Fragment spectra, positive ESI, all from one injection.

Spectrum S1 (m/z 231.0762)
185.0712 999 C11H9N2O+ (CH2O2 lost)
231.0739 218
175.0752 162 C11H11O2+ (CN2O lost)
55.0183 132 C3H3O+
130.0647 119 C9H8N+
159.0910 108 C10H11N2+ (C2O3 lost)
81.0336 98 C5H5O+
129.0694 96 C10H9+
157.0641 95 C11H9O+ (CH2N2O2 lost)
141.0694 90 C11H9+ (CH2N2O3 lost)
145.0640 74
203.0694 69
91.0544 59 C7H7+
128.0617 57
224.2615 54
161.0600 48 C10H9O2+ (C2H2N2O lost)
120.0803 48
175.0383 47 C10H7O3+ (C2H4N2 lost)
187.0744 47
121.0285 46 C7H5O2+
117.0698 44 C9H9+
171.0789 41
Interpretation: The ion is C12H11N2O3+. Retention time: 2.9 min.

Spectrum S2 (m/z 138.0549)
94.0655 999 C6H8N+ (CO2 lost)
110.0603 821 C6H8NO+ (CO lost)
82.0657 732 C5H8N+ (C2O2 lost)
138.0549 696 C7H8NO2+ (precursor)
96.0448 674 C5H6NO+ (C2H2O lost)
120.0446 361 C7H6NO+ (H2O lost)
92.0499 277 C6H6N+ (CH2O2 lost)
65.0391 145 C5H5+ (C2H3NO2 lost)
67.0549 131 C5H7+ (C2HNO2 lost)
93.0579 86
53.0393 49 C4H5+ (C3H3NO2 lost)
55.0549 42 C4H7+ (C3HNO2 lost)
114.9707 40
55.9351 35
67.0422 29
80.0500 29
78.0346 25
95.0493 24
Interpretation: The ion is C7H8NO2+. Class: Pyridines and derivatives. Retention time: 3.1 min.

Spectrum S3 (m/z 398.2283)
72.0813 999 C4H10N+
116.0707 859 C5H10NO2+
70.0657 338 C4H8N+
156.1019 138 C8H14NO2+
223.2192 125
223.1981 70
Interpretation: C19H32N3O6+; most likely C19H31N3O6 as [M+H]+. No structure assigned. Retention time: 2.9 min.

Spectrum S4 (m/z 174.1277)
174.1276 999 C12H16N+ (precursor)
132.0809 217 C9H10N+ (C3H6 lost)
91.0544 101 C7H7+ (C5H9N lost)
118.0735 85
159.1040 80 C11H13N+•
118.0650 76 C8H8N+ (C4H8 lost)
144.0809 51 C10H10N+ (C2H6 lost)
88.0220 51
146.0961 51 C10H12N+ (C2H4 lost)
146.0687 46
96.0443 44
145.0886 43 C10H11N+•
169.0337 31
117.0695 28 C9H9+ (C3H7N lost)
57.0342 28
Interpretation: C12H16N+; most likely C12H15N as [M+H]+. No structure assigned. Retention time: 2.8 min.
Candidates for C12H15N [M+H]+, with the chance of each: 0.29 2,2,4-Trimethyl-1,2-dihydroquinoline, CC1=CC(C)(C)Nc2ccccc21 | 0.05 Argimycin PVI, CC=CC=C1C=CC2=NCCCC12 | 0.66 something else

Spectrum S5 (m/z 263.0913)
215.0702 999 C13H11O3+ (CH4O2 lost)
169.0646 346 C12H9O+ (C2H6O4 lost)
81.0340 292 C5H5O+
119.0491 213 C8H7O+
171.0806 182 C12H11O+ (C2H4O4 lost)
147.0440 175 C9H7O2+
141.0699 166 C11H9+
153.0699 139 C12H9+
145.0282 139 C9H5O2+
187.0755 127 C12H11O2+ (C2H4O3 lost)
181.0649 119 C13H9O+ (CH6O4 lost)
199.0749 103 C13H11O2+ (CH2O2 + H2O lost)
117.0701 93 C9H9+
143.0855 84 C11H11+
173.0598 83 C11H9O2+ (C3H6O3 lost)
145.0643 70 C10H9O+
183.0437 68 C12H7O2+ (C2H8O3 lost)
189.0540 67 C11H9O3+ (C3H6O2 lost)
227.0698 65 C14H11O3+ (2 H2O lost)
159.0807 51 C11H11O+
263.0904 51 C14H15O5+ (precursor)
175.0391 51 C10H7O3+ (C4H8O2 lost)
Interpretation: C14H15O5+; most likely C14H14O5 as [M+H]+. No structure assigned. Retention time: 2.8 min.

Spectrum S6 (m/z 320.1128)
320.1128 999 C16H18NO6+ (precursor)
206.0811 704 C11H12NO3+
260.0912 601 C14H14NO4+ (C2H4O2 lost)
302.1025 355 C16H16NO5+ (H2O lost)
204.0654 234 C11H10NO3+
274.1063 131
232.0613 110 C12H10NO4+ (C4H8O2 lost)
204.1020 77 C12H14NO2+
87.0446 72 C4H7O2+
256.0973 60 C15H14NO3+ (CH2O2 + H2O lost)
115.0390 49 C5H7O3+
232.0975 43 C13H14NO3+ (C3H4O3 lost)
246.1135 41 C14H16NO3+ (C2H2O3 lost)
217.1056 39
260.1217 36
134.0604 34 C8H8NO+
160.0750 34 C10H10NO+
256.1320 33
109.0288 30 C6H5O2+
246.0773 30 C13H12NO4+ (C3H6O2 lost)
138.9371 28
303.3224 27
Interpretation: C16H18NO6+; most likely C16H17NO6 as [M+H]+. No structure assigned. Retention time: 3.0 min.

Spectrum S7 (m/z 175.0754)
91.0547 999 C7H7+ (C4H4O2 lost)
129.0699 680 C10H9+ (CH2O2 lost)
157.0647 409 C11H9O+ (H2O lost)
175.0746 115 C11H11O2+ (precursor)
145.0647 106 C10H9O+ (CH2O lost)
133.0652 105 C9H9O+ (C2H2O lost)
147.0805 90 C10H11O+ (CO lost)
55.0185 78 C3H3O+
119.0494 62 C8H7O+ (C3H4O lost)
117.0700 57 C9H9+ (C2H2O2 lost)
119.0860 55 C9H11+ (C2O2 lost)
107.0495 54 C7H7O+ (C4H4O lost)
105.0336 52 C7H5O+ (C4H6O lost)
128.0618 50
105.0703 46 C8H9+ (C3H2O2 lost)
147.0440 32
131.0861 31
51.9134 28
100.8693 28
63.0289 20
Interpretation: The ion is C11H11O2+. Co-elutes with S1, which gives this ion as a fragment: possibly formed in the source. Retention time: 2.8 min.

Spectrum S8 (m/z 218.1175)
121.0649 999 C8H9O+ (C5H7NO lost)
200.1069 396 C13H14NO+ (H2O lost)
105.0701 311 C8H9+
188.1069 220 C12H14NO+ (CH2O lost)
80.0500 152 C5H6N+
218.1173 100 C13H16NO2+ (precursor)
172.0753 85 C11H10NO+ (C2H6O lost)
190.0860 48 C11H12NO2+ (C2H4 lost)
194.9427 47
68.0501 45 C4H6N+
110.0601 39
94.0653 39
200.0721 32
144.0806 26
91.0545 25
148.0753 23
93.0339 22
93.0698 22
Interpretation: C13H16NO2+; most likely C13H15NO2 as [M+H]+. No structure assigned. Retention time: 2.9 min.
Candidates for C13H15NO2 [M+H]+, with the chance of each: 0.14 OCc1cccn1CCc1ccc(O)cc1 (in silico) | 0.05 [4-[[3-(hydroxymethyl)pyrrol-1-yl]methyl]phenyl]methanol, OCc1ccc(Cn2ccc(CO)c2)cc1 | 0.81 something else

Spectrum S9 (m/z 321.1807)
74.0970 999 C4H12N+
248.0916 320 C13H14NO4+ (C4H11N lost)
57.0706 114 C4H9+
206.0810 60 C11H12NO3+
Interpretation: C17H25N2O4+; most likely C17H24N2O4 as [M+H]+. No structure assigned. Retention time: 3.0 min.

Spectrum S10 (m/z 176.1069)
148.1120 999 C10H14N+ (CO lost)
176.1069 530 C11H14NO+ (precursor)
94.0655 233 C6H8N+ (C5H6O lost)
134.0964 209 C9H12N+ (C2H2O lost)
95.0495 184 C6H7O+ (C5H7N lost)
132.0807 168 C9H10N+ (C2H4O lost)
133.0886 158
82.0657 142 C5H8N+ (C6H6O lost)
131.0856 134 C10H11+ (CH3NO lost)
69.0704 131 C5H9+
158.0965 114 C11H12N+ (H2O lost)
134.0603 104 C8H8NO+ (C3H6 lost)
67.0549 87 C5H7+
107.0857 85 C8H11+ (C3H3NO lost)
146.0964 49 C10H12N+ (CH2O lost)
108.0445 47 C6H6NO+ (C5H8 lost)
161.0833 42
106.0652 37
91.0545 35
118.0653 33
105.0701 32
79.0544 26
Interpretation: The ion is C11H14NO+. Retention time: 3.1 min.

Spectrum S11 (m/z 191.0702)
117.0700 999 C9H9+ (C2H2O3 lost)
173.0596 306 C11H9O2+ (H2O lost)
145.0647 107 C10H9O+ (CH2O2 lost)
115.0544 81 C9H7+ (C2H4O3 lost)
Interpretation: The ion is C11H11O3+. Retention time: 3.0 min.

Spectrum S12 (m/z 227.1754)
86.0969 999 C5H12N+
154.1590 266 C10H20N+ (C2H3NO2 lost)
227.1752 261 C12H23N2O2+ (precursor)
199.1805 160 C11H23N2O+ (CO lost)
182.1539 143 C11H20NO+ (CH3NO lost)
114.0916 129 C6H12NO+
69.0705 48 C5H9+
98.0968 25
72.0450 23
Interpretation: The ion is C12H23N2O2+. Retention time: 2.9 min.

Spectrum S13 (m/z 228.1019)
228.1017 999 C14H14NO2+ (precursor)
200.1070 296 C13H14NO+ (CO lost)
121.0650 215 C8H9O+
133.0648 108 C9H9O+ (C5H5NO lost)
107.0494 65 C7H7O+
80.0500 58 C5H6N+
86.0969 45
105.0702 28 C8H9+
94.0654 28 C6H8N+
198.0912 26 C13H12NO+ (CH2O lost)
182.0962 23 C13H12N+ (CH2O2 lost)
108.0446 20 C6H6NO+
185.0834 20
116.0706 17
81.0339 16 C5H5O+
57.0705 16 C4H9+
147.0438 14 C9H7O2+ (C5H7N lost)
183.0816 14 C13H11O+ (CH3NO lost)
82.0372 12
210.0919 11
200.0765 10
87.1000 8
Interpretation: The ion is C14H14NO2+. Retention time: 2.8 min.

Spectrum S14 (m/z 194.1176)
148.1120 999 C10H14N+ (CH2O2 lost)
194.1174 646 C11H16NO2+ (precursor)
138.0549 396 C7H8NO2+ (C4H8 lost)
176.1069 215 C11H14NO+ (H2O lost)
134.0963 143 C9H12N+ (C2H4O2 lost)
162.0913 138 C10H12NO+ (CH4O lost)
94.0655 88 C6H8N+
106.0655 70 C7H8N+ (C4H8O2 lost)
82.0656 67 C5H8N+
108.0446 56 C6H6NO+ (C5H10O lost)
133.0885 56
69.0704 55 C5H9+
110.0601 41 C6H8NO+ (C5H8O lost)
124.0755 40 C7H10NO+ (C4H6O lost)
158.0965 34
107.0732 32
80.0500 26
120.0810 24
131.0855 24
132.0807 23
67.0549 22
146.0963 22
Interpretation: The ion is C11H16NO2+. Retention time: 3.0 min.

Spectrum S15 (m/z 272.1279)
272.1270 999 C16H18NO3+ (precursor)
124.0760 319 C7H10NO+
254.1174 290 C16H16NO2+ (H2O lost)
95.0494 253 C6H7O+
135.0803 226 C9H11O+
133.0645 180 C9H9O+
117.0698 172 C9H9+
105.0700 88 C8H9+
244.0965 88 C14H14NO3+ (C2H4 lost)
224.2567 73
226.0861 73 C14H12NO2+ (C2H6O lost)
112.0755 68 C6H10NO+
254.0766 64
198.0902 58
115.0547 58 C9H7+
226.1200 54
206.0007 53
67.9644 50
138.0135 49
230.1184 46 C14H16NO2+ (C2H2O lost)
110.0600 44 C6H8NO+
Interpretation: The ion is C16H18NO3+. Retention time: 3.0 min.

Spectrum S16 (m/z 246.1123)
121.0649 999 C8H9O+
228.1016 521 C14H14NO2+ (H2O lost)
200.1068 388 C13H14NO+ (CH2O2 lost)
133.0647 92 C9H9O+
80.0500 82 C5H6N+
107.0494 78 C7H7O+
188.1069 72 C12H14NO+ (C2H2O2 lost)
93.0702 52 C7H9+
94.0655 37
108.0446 30
198.0909 27
105.0701 24
103.0545 23
185.0832 21
Interpretation: The ion is C14H16NO3+. Retention time: 2.9 min.

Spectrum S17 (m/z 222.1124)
138.0549 999 C7H8NO2+ (C5H8O lost)
194.1175 865 C11H16NO2+ (CO lost)
82.0657 541 C5H8N+
110.0603 531 C6H8NO+
148.1120 340 C10H14N+ (C2H2O3 lost)
94.0656 230 C6H8N+
113.0599 192 C6H9O2+
95.0496 99 C6H7O+
67.0549 78 C5H7+
222.1124 73 C12H16NO3+ (precursor)
176.1068 43 C11H14NO+ (CH2O2 lost)
204.1021 34
120.0809 30
85.0653 29
164.0705 28
59.0498 26
178.0862 21
Interpretation: C12H16NO3+; most likely C12H15NO3 as [M+H]+. No structure assigned. Retention time: 3.1 min.
Candidates for C12H15NO3 [M+H]+, with the chance of each: 0.31 CCC(C)C1C(=O)OCc2ccc(C=O)n21 | 0.03 Cc1ccc(C=O)n1C1C(=O)OC(C)C1C (in silico) | 0.66 something else

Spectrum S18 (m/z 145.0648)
117.0700 999 C9H9+ (CO lost)
99.0444 572
115.0545 401 C9H7+ (CH2O lost)
71.0497 219
145.0645 196 C10H9O+ (precursor)
91.0546 158 C7H7+ (C3H2O lost)
127.0392 117
81.0340 78 C5H5O+ (C5H4 lost)
100.1121 55
121.9664 51
122.0187 40
55.0184 33
57.0341 32
53.0392 29
105.0698 26
55.0548 22
Interpretation: The ion is C10H9O+. Retention time: 2.9 min.

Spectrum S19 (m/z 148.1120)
148.1120 999 C10H14N+ (precursor)
133.0886 215
131.0855 121 C10H11+ (NH3 lost)
107.0858 87 C8H11+ (C2H3N lost)
105.0702 55 C8H9+ (C2H5N lost)
91.0545 54 C7H7+ (C3H7N lost)
146.0965 44
94.0655 39 C6H8N+ (C4H6 lost)
67.0548 38 C5H7+ (C5H7N lost)
79.0546 36 C6H7+ (C4H7N lost)
132.0811 36 C9H10N+ (CH4 lost)
118.0656 35 C8H8N+ (C2H6 lost)
106.0653 33 C7H8N+ (C3H6 lost)
130.0287 33
120.0810 28 C8H10N+ (C2H4 lost)
129.0704 23
121.1011 20 C9H13+ (HCN lost)
56.9655 18
117.0700 17 C9H9+ (CH5N lost)
114.9714 14
107.0729 14
56.0501 14 C3H6N+ (C7H8 lost)
Interpretation: The ion is C10H14N+. Retention time: 3.1 min.

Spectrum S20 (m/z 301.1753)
72.0813 999 C4H10N+
86.0969 569 C5H12N+
118.0864 386 C5H12NO2+
130.0650 260 C9H8N+
156.1021 254 C8H14NO2+
131.0687 247
169.0757 211 C11H9N2+
283.1073 193
237.1023 144
69.0341 122 C4H5O+
132.1017 100 C6H14NO2+
204.0418 76
69.0706 62 C5H9+
142.0864 59 C7H12NO2+
255.1131 52
88.0395 37
265.0956 35
223.0860 33
209.1081 22
Interpretation: C14H25N2O5+; most likely C14H24N2O5 as [M+H]+. No structure assigned. Class: Carboxylic acids and derivatives. Retention time: 3.0 min.

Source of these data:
The study covers: Botrytis cinerea, Bacillus subtilis
Mass spectrometer: Q Exactive HF
Sample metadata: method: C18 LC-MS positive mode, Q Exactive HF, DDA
Project: Botrytis-Bacillus - Interaction
Keywords: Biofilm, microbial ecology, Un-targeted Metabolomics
